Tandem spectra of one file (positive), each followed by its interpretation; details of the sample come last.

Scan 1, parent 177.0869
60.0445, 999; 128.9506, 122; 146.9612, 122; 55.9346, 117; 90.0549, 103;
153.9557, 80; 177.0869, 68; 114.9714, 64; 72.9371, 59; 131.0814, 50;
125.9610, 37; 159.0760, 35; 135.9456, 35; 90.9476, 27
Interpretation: The ion is C6H13N2O4+. Possibly formed in the source. RT = 1.3 min

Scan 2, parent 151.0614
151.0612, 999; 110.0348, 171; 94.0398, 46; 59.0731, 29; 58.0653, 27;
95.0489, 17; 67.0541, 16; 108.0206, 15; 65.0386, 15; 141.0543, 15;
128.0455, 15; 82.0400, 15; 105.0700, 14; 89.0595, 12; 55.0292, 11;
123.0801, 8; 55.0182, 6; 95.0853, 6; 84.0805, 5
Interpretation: The ion is C6H7N4O+. RT = 1.3 min

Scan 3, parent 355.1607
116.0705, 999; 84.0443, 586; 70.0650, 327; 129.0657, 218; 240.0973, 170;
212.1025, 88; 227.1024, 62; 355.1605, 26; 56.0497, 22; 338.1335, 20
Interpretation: C15H23N4O6+; most likely C15H22N4O6 as [M+H]+. No structure assigned. Likely class: Polypeptides. RT = 2.3 min.
Structure candidates for C15H22N4O6 [M+H]+, most likely first: NC(=O)CCC(NC(=O)C1CCC(=O)N1)C(=O)N1CCCC1C(=O)O (in silico), p=0.22; not listed, p=0.78

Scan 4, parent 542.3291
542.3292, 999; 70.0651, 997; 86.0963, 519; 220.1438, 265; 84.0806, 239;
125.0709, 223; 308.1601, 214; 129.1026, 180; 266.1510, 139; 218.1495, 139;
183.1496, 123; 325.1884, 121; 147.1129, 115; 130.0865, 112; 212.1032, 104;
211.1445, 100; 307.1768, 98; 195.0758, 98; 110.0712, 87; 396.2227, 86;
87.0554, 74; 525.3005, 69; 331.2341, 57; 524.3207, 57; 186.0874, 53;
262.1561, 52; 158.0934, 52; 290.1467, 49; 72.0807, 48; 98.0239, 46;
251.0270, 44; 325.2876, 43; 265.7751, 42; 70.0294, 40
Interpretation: Fragment formulas: 86.0963 C5H12N+, 70.0651 C4H8N+. C24H44N7O7+; most likely C24H43N7O7 as [M+H]+. No structure assigned. RT = 2.7 min.
Structure candidates for C24H43N7O7 [M+H]+, most likely first: CC(C)CC(NC(=O)C1CCCN1C(=O)C(N)CC(N)=O)C(=O)NC(C)C(=O)NC(CCCCN)C(=O)O (in silico), p=0.15; not listed, p=0.85

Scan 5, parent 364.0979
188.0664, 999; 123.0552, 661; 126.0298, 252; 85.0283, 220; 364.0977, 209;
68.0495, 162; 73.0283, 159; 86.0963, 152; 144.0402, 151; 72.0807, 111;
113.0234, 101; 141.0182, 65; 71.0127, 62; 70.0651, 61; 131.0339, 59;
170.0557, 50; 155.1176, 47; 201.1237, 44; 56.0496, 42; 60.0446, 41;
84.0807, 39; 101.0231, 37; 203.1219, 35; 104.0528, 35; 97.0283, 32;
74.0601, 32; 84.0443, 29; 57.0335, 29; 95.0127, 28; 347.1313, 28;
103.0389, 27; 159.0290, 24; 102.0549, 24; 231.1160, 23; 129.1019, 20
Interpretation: C12H18N3O10+; most likely C12H17N3O10 as [M+H]+. No structure assigned. RT = 1.4 min.
Structure candidates for C12H17N3O10 [M+H]+, most likely first: O=C(O)C1OC(OCCn2c([N+](=O)[O-])cnc2CO)C(O)C(O)C1O, p=0.47; O=C(O)C1OC(OCc2ncc([N+](=O)[O-])n2CCO)C(O)C(O)C1O (in silico), p=0.07; not listed, p=0.46

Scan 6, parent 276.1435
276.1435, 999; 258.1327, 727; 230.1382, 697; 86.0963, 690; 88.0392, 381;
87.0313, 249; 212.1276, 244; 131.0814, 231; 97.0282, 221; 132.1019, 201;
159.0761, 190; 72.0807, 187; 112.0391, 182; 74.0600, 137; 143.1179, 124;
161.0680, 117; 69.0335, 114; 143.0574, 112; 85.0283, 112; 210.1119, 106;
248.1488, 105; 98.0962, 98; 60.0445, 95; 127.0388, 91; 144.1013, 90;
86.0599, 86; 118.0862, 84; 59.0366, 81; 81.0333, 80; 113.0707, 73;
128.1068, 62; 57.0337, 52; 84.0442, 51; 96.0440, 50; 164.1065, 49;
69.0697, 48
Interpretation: The ion is C12H22NO6+. RT = 1.2 min

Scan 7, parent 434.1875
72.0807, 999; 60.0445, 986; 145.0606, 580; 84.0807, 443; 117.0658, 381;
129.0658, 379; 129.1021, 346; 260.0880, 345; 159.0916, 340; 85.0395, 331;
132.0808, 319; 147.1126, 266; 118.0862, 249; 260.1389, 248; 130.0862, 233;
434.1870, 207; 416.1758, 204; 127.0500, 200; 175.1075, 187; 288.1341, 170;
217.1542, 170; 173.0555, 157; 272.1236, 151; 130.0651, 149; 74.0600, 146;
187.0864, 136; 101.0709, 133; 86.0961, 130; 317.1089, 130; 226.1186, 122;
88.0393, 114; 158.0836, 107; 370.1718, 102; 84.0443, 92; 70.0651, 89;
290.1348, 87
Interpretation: C16H28N5O9+; most likely C16H27N5O9 as [M+H]+. No structure assigned. RT = 1.3 min.
Structure candidates for C16H27N5O9 [M+H]+, most likely first: CC(C)C(NC(=O)CNC(=O)C(CC(=O)O)NC(=O)CNC(=O)C(N)CO)C(=O)O (in silico), p=0.21; not listed, p=0.79

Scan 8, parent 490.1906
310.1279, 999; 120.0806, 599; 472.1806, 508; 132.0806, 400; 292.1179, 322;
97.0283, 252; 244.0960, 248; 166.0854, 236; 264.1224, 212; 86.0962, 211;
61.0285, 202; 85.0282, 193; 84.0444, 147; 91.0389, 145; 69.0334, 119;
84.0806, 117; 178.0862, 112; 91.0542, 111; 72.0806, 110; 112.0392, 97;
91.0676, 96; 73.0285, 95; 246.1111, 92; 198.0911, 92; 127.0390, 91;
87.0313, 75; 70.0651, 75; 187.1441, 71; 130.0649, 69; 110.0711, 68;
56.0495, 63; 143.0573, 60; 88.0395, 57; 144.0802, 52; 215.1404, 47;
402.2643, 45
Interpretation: The ion is C21H32NO12+. RT = 1.9 min

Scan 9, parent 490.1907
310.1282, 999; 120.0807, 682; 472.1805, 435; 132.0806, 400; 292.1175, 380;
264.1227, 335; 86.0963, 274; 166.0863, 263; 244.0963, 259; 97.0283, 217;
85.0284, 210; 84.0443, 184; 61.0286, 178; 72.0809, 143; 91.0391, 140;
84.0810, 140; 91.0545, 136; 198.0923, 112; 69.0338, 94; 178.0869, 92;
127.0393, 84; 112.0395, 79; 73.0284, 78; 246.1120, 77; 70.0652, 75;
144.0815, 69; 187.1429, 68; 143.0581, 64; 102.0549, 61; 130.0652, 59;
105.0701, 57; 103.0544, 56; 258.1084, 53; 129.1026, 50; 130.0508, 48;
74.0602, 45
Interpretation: Assigned ions: 472.1805 C21H30NO11+, 310.1282 C15H20NO6+, 292.1175 C15H18NO5+, 264.1227 C14H18NO4+, 132.0806 C9H10N+, 120.0807 C8H10N+. The ion is C21H32NO12+. RT = 1.4 min

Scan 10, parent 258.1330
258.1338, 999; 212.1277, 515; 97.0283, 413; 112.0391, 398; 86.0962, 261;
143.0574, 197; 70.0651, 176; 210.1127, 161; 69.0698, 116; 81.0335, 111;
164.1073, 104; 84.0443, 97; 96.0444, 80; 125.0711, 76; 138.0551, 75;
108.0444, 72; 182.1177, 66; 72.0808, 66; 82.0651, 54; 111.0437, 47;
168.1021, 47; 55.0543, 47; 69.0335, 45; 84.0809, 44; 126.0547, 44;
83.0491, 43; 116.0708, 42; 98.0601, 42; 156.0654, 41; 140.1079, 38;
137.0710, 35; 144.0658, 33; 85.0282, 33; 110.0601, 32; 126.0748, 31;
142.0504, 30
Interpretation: Peaks explained: 212.1277 C11H18NO3+, 210.1127 C11H16NO3+, 112.0391 C5H6NO2+, 97.0283 C5H5O2+, 86.0962 C5H12N+, 70.0651 C4H8N+. The ion is C12H20NO5+. RT = 1.1 min

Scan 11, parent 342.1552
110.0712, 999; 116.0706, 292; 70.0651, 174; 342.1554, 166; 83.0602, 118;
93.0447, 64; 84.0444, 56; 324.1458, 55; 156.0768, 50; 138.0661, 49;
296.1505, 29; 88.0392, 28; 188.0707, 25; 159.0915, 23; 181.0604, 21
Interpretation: Characteristic ions: 110.0712 histidine immonium. Tentative: His Trp from METLIN (C17H19N5O3, [M+H]+), c1[nH]c2ccccc2c1CC(NC(=O)C(N)Cc1c[nH]cn1)C(=O)O, or a close isomer. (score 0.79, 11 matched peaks). RT = 1.6 min

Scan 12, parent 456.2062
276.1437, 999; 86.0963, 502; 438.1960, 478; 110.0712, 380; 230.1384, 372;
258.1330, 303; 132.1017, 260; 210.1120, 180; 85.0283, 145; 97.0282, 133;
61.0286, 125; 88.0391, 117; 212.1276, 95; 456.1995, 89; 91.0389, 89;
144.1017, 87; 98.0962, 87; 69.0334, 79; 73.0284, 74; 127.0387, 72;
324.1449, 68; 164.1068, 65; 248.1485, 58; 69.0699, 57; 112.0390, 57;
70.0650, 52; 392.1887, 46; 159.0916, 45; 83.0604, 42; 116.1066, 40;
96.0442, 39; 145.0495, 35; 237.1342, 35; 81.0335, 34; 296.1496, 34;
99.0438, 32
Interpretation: The ion is C18H34NO12+. RT = 1.1 min

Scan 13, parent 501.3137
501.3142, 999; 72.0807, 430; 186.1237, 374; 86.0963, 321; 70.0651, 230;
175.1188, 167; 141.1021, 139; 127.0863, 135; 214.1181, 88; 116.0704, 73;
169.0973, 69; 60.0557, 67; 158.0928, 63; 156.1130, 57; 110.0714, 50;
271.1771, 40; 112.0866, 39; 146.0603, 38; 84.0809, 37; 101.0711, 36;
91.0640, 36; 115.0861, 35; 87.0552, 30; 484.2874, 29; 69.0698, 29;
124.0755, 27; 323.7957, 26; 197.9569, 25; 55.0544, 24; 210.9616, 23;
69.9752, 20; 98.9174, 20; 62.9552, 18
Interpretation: Fragment formulas: 186.1237 C8H16N3O2+, 86.0963 C5H12N+, 72.0807 C4H10N+, 70.0651 C4H8N+. C21H41N8O6+; most likely C21H40N8O6 as [M+H]+. No structure assigned. RT = 2.5 min.
Structure candidates for C21H40N8O6 [M+H]+, most likely first: CCC(C)C(NC(=O)C(NC(=O)C(N)CC(N)=O)C(C)C)C(=O)NC(CCCNC(=N)N)C(=O)O (in silico), p=0.10; CC(C)CC(NC(=O)C(NC(=O)C(N)CC(N)=O)C(C)C)C(=O)NC(CCCNC(=N)N)C(=O)O (in silico), p=0.06; not listed, p=0.84

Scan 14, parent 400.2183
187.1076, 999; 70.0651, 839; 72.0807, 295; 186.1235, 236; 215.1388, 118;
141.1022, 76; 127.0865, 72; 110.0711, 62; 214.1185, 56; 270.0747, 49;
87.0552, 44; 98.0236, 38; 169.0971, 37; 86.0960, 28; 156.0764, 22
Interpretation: Fragments: 187.1076 C8H15N2O3+, 70.0651 C4H8N+. C17H30N5O6+; most likely C17H29N5O6 as [M+H]+. No structure assigned. RT = 2.6 min.
Structure candidates for C17H29N5O6 [M+H]+, most likely first: CC(NC(=O)C1CCCN1C(=O)C(NC(=O)C(N)CC(N)=O)C(C)C)C(=O)O (in silico), p=0.18; not listed, p=0.82

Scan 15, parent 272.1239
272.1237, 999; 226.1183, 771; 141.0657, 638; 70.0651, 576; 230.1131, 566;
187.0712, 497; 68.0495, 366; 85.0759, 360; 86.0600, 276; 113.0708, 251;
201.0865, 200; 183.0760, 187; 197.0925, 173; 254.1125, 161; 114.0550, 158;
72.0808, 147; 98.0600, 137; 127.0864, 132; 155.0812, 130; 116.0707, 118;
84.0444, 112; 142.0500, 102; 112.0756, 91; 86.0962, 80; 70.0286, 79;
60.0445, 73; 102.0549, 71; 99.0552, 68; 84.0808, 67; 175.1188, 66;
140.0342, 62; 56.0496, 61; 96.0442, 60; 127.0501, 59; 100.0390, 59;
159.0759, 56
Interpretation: Peaks explained: 226.1183 C10H16N3O3+, 141.0657 C6H9N2O2+. The ion is C11H18N3O5+. RT = 1.3 min

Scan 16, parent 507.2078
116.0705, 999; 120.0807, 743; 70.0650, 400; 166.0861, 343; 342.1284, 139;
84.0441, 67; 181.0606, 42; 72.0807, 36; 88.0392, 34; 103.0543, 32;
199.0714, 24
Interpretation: C23H31N4O9+; most likely C23H30N4O9 as [M+H]+. No structure assigned. RT = 1.5 min.
Structure candidates for C23H30N4O9 [M+H]+, most likely first: NC(CCC(=O)O)C(=O)NC(CC(=O)O)C(=O)NC(Cc1ccccc1)C(=O)N1CCCC1C(=O)O (in silico), p=0.20; not listed, p=0.80

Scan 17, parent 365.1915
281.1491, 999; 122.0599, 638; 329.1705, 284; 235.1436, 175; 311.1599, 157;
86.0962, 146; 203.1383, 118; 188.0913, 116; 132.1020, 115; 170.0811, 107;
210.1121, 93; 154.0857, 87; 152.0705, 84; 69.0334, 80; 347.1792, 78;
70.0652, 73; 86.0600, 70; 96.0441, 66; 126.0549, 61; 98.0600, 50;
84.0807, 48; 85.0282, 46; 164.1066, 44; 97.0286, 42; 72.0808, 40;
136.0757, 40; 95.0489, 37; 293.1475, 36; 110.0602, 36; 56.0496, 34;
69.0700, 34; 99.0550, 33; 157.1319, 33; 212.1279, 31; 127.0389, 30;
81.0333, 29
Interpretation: Peaks explained: 329.1705 C15H25N2O6+, 311.1599 C15H23N2O5+, 281.1491 C14H21N2O4+, 235.1436 C13H19N2O2+, 122.0599 C7H8NO+, 86.0962 C5H12N+. C15H29N2O8+; most likely C15H28N2O8 as [M+H]+. No structure assigned. RT = 2.7 min

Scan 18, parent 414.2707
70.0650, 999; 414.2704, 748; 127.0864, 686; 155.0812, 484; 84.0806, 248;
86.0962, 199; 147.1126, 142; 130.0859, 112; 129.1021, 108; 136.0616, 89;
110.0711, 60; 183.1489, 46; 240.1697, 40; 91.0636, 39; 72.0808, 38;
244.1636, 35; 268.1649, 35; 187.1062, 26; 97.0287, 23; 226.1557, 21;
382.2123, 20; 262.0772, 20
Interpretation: C19H36N5O5+; most likely C19H35N5O5 as [M+H]+. No structure assigned. RT = 1.3 min.
Structure candidates for C19H35N5O5 [M+H]+, most likely first: CC(C)CC(N)C(=O)NCC(=O)N1CCCC1C(=O)NC(CCCCN)C(=O)O (in silico), p=0.11; CCC(C)C(N)C(=O)NCC(=O)N1CCCC1C(=O)NC(CCCCN)C(=O)O (in silico), p=0.06; not listed, p=0.83

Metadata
Species: Mus musculus
Acquired on: Q Exactive
Material: cecum
Extract: 70% methanol
Data set: BAAT knockout mouse metabolome
MassIVE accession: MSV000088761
